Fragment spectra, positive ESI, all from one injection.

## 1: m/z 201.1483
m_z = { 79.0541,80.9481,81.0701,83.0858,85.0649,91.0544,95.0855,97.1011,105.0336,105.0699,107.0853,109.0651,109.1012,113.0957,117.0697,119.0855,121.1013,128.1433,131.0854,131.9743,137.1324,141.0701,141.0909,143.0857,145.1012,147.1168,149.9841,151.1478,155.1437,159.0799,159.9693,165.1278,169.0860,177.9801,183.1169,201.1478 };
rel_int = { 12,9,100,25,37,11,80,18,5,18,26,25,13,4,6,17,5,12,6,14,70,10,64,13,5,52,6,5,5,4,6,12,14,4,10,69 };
annotation = ["C6H7+ (loss of C5H14O3)","","C6H9+ (loss of C5H12O3)","C6H11+ (loss of C5H10O3)","C5H9O+ (loss of C6H12O2)","C7H7+ (loss of C4H14O3)","C7H11+ (loss of C4H10O3)","C7H13+ (loss of C4H8O3)","","C8H9+ (loss of C3H12O3)","C8H11+ (loss of C3H10O3)","C7H9O+ (loss of C4H12O2)","C8H13+ (loss of C3H8O3)","C7H13O+ (loss of C4H8O2)","C9H9+ (loss of C2H12O3)","C9H11+ (loss of C2H10O3)","C9H13+ (loss of C2H8O3)","","C10H11+ (loss of CH10O3)","","C10H17+ (loss of CH2O2 + H2O)","","C8H13O2+ (loss of C3H8O)","","","C11H15+ (loss of 3 H2O)","","","C10H19O+ (loss of CH2O2)","","","C11H17O+ (loss of 2 H2O)","","","","C11H21O3+ (precursor)"]
Call: Ion formula C11H21O3+; adduct and structure open. Estimated probability 1.00. Elutes at 203 s.

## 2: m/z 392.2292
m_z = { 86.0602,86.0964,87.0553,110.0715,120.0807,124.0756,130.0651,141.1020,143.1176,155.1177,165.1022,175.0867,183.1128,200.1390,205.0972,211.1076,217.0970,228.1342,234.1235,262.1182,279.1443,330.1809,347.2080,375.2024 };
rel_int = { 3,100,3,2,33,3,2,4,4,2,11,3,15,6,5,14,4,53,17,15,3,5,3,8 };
annotation = ["","C5H12N+","","","C8H10N+","","","","C7H15N2O+","","C9H13N2O+","","C9H15N2O2+","C9H18N3O2+ (loss of C10H12N2O2)","C11H13N2O2+ (loss of C8H17N3O2)","C10H15N2O3+ (loss of C9H15N3O)","C12H13N2O2+ (loss of C7H17N3O2)","C10H18N3O3+ (loss of C9H12N2O)","C12H16N3O2+ (loss of C7H14N2O2)","C13H16N3O3+ (loss of C6H14N2O)","","C18H24N3O3+ (loss of CH6N2O)","","C19H27N4O4+ (loss of NH3)"]
Call: C19H30N5O4+; most likely C19H29N5O4 as [M+H]+. No structure assigned. Estimated probability 0.93. Elutes at 116 s.

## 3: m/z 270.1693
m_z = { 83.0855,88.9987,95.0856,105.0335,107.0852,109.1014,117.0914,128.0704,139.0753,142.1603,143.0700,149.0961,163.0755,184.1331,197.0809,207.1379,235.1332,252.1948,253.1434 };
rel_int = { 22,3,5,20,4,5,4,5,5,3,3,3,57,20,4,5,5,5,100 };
annotation = ["C6H11+ (loss of C8H13NO4)","","C7H11+ (loss of C7H13NO4)","C7H5O+ (loss of C7H19NO3)","C8H11+ (loss of C6H13NO4)","C8H13+ (loss of C6H11NO4)","C6H13O2+ (loss of C8H11NO2)","","C8H11O2+ (loss of C6H13NO2)","","","","","C10H18NO2+ (loss of C4H6O2)","C10H13O4+ (loss of C4H11N)","C13H19O2+ (loss of CH5NO2)","C14H19O3+ (loss of H2O + NH3)","","C14H21O4+ (loss of NH3)"]
Call: Ion formula probably C14H24NO4+. Estimated probability 0.83. Elutes at 210 s.

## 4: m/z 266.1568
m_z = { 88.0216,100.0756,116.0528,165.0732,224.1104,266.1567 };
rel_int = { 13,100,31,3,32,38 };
annotation = ["C3H6NS+ (loss of C12H18O)","C5H10NO+ (loss of C10H14S)","C5H10NS+ (loss of C10H14O)","","C12H18NOS+ (loss of C3H6)","C15H24NOS+ (precursor)"]
Call: C15H24NOS+; most likely C15H23NOS as [M+H]+. No structure assigned. Estimated probability 0.74. Elutes at 342 s.

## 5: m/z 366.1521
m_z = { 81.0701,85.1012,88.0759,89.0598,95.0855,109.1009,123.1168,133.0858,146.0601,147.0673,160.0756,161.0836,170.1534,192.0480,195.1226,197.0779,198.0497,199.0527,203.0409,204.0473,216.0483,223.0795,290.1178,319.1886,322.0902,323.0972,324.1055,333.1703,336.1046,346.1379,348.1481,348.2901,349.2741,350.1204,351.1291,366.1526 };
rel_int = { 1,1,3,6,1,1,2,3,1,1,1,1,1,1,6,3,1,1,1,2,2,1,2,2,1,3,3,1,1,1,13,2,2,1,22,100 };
annotation = ["C6H9+","","C4H10NO+","","","","C9H15+","","C9H8NO+","","","","","","","","","","","C11H10NOS+ (loss of C11H14O)","C12H10NOS+ (loss of C10H14O)","","C19H16NO2+ (loss of C3H8S)","","","C19H17NO2S+•","C19H18NO2S+ (loss of C3H6)","","C20H18NO2S+ (loss of C2H6)","","","","","C21H20NO2S+ (loss of CH4)","C21H21NO2S+•","C22H24NO2S+ (precursor)"]
Call: Ion formula C22H24NO2S+; adduct and structure open. Another ion of the same compound would help confirm this. Estimated probability 0.91. Elutes at 325 s.

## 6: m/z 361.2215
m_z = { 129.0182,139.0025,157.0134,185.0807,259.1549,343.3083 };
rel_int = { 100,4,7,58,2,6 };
annotation = ["C5H5O4+","","C6H5O5+","C9H13O4+ (loss of C9H20O3)","",""]
Call: [M+H]+, C18H32O7, CCCCOC(=O)CC(O)(CC(=O)OCCCC)C(=O)OCCCC, Tributyl citrate [level 2]. (Organic acids and derivatives / Carboxylic acids and derivatives). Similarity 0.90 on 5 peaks. Elutes at 331 s.

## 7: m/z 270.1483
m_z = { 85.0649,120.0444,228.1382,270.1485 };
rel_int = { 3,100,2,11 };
annotation = ["","C7H6NO+ (loss of C10H14O)","","C17H20NO2+ (precursor)"]
Call: C17H20NO2+; most likely C17H19NO2 as [M+H]+. No structure assigned. Estimated probability 0.90. Elutes at 300 s.
Ranked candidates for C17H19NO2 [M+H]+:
- (4-tert-butylphenyl) 4-aminobenzoate, CC(C)(C)c1ccc(OC(=O)c2ccc(N)cc2)cc1: 12%
- 4-tert-butylphenyl 3-aminobenzoate, CC(C)(C)c1ccc(OC(=O)c2cccc(N)c2)cc1: 9%
- (4-tert-butylphenyl) 2-aminobenzoate, CC(C)(C)c1ccc(OC(=O)c2ccccc2N)cc1: 4%
- other: 75%

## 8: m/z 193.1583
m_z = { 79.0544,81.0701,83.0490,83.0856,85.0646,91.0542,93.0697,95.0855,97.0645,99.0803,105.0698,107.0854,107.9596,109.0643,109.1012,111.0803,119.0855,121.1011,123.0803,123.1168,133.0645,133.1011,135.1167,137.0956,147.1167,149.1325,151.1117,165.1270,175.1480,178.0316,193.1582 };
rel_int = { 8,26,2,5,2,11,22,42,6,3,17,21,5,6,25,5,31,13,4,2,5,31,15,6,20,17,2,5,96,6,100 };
annotation = ["C6H7+ (loss of C7H14O)","C6H9+ (loss of C7H12O)","C5H7O+ (loss of C8H14)","C6H11+ (loss of C7H10O)","C5H9O+ (loss of C8H12)","C7H7+ (loss of C6H14O)","C7H9+ (loss of C6H12O)","C7H11+ (loss of C6H10O)","C6H9O+ (loss of C7H12)","C6H11O+ (loss of C7H10)","C8H9+ (loss of C5H12O)","C8H11+ (loss of C5H10O)","","C7H9O+ (loss of C6H12)","C8H13+ (loss of C5H8O)","C7H11O+ (loss of C6H10)","C9H11+ (loss of C4H10O)","C9H13+ (loss of C4H8O)","C8H11O+ (loss of C5H10)","C9H15+ (loss of C4H6O)","","C10H13+ (loss of C3H8O)","C10H15+ (loss of C3H6O)","C9H13O+ (loss of C4H8)","C11H15+ (loss of C2H6O)","C11H17+ (loss of C2H4O)","","","C13H19+ (loss of H2O)","","C13H21O+ (precursor)"]
Call: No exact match. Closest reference: FA 14:1 ([M+H-H2O]+ 209.1900), shifted by -16.0313 (-CH4). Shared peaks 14, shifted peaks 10. Ion formula C13H21O+. The scaffold is a hypothesis. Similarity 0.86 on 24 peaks. Elutes at 226 s.

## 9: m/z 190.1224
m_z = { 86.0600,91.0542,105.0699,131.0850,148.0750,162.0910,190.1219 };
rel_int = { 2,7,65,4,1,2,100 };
annotation = ["","C7H7+ (loss of C5H9NO)","C8H9+ (loss of C4H7NO)","C10H11+ (loss of C2H5NO)","","","C12H16NO+ (precursor)"]
Call: Ion formula C12H16NO+; adduct and structure open. Estimated probability 1.00. Elutes at 182 s.

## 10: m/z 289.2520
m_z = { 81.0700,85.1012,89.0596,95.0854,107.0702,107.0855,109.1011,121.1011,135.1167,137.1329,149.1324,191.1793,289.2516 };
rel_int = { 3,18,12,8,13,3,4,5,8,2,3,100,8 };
annotation = ["","C6H13+","","C7H11+ (loss of C13H22O)","","","C8H13+ (loss of C12H20O)","C9H13+ (loss of C11H20O)","C10H15+ (loss of C10H18O)","","","C14H23+ (loss of C6H10O)","C20H33O+ (precursor)"]
Call: Ion formula C20H33O+; adduct and structure open. Estimated probability 1.00. Elutes at 355 s.

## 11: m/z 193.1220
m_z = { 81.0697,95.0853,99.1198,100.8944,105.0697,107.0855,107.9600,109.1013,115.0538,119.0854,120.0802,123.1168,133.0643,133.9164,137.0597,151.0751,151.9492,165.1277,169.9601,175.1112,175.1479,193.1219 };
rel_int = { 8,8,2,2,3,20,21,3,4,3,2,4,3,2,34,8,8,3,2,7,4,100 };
annotation = ["C6H9+ (loss of C6H8O2)","C7H11+ (loss of C5H6O2)","","","C8H9+ (loss of C4H8O2)","C8H11+ (loss of C4H6O2)","","C8H13+ (loss of C4H4O2)","C9H7+ (loss of C3H10O2)","C9H11+ (loss of C3H6O2)","","C9H15+ (loss of C3H2O2)","C9H9O+ (loss of C3H8O)","","C8H9O2+ (loss of C4H8)","C9H11O2+ (loss of C3H6)","","C11H17O+ (loss of CO)","","C12H15O+ (loss of H2O)","","C12H17O2+ (precursor)"]
Call: Ion formula C12H17O2+; adduct and structure open. Estimated probability 0.99. Elutes at 310 s.

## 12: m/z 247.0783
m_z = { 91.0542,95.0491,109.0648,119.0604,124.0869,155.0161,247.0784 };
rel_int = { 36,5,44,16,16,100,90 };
annotation = ["C7H7+ (loss of C7H8O2S)","C6H7O+ (loss of C8H8OS)","C7H9O+ (loss of C7H6OS)","","","C7H7O2S+ (loss of C7H8)","C14H15O2S+ (precursor)"]
Call: Ion formula C14H15O2S+; adduct and structure open. Class: Benzene and substituted derivatives. Estimated probability 0.98. Elutes at 271 s.

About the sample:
Species: Homo sapiens
MS platform: Q Exactive
Material: tooth powder
Extract: methanol-water (1:1)
Clinical group: no disease reported
Method: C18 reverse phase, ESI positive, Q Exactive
Data set: phase2 1000 teeth
Accession: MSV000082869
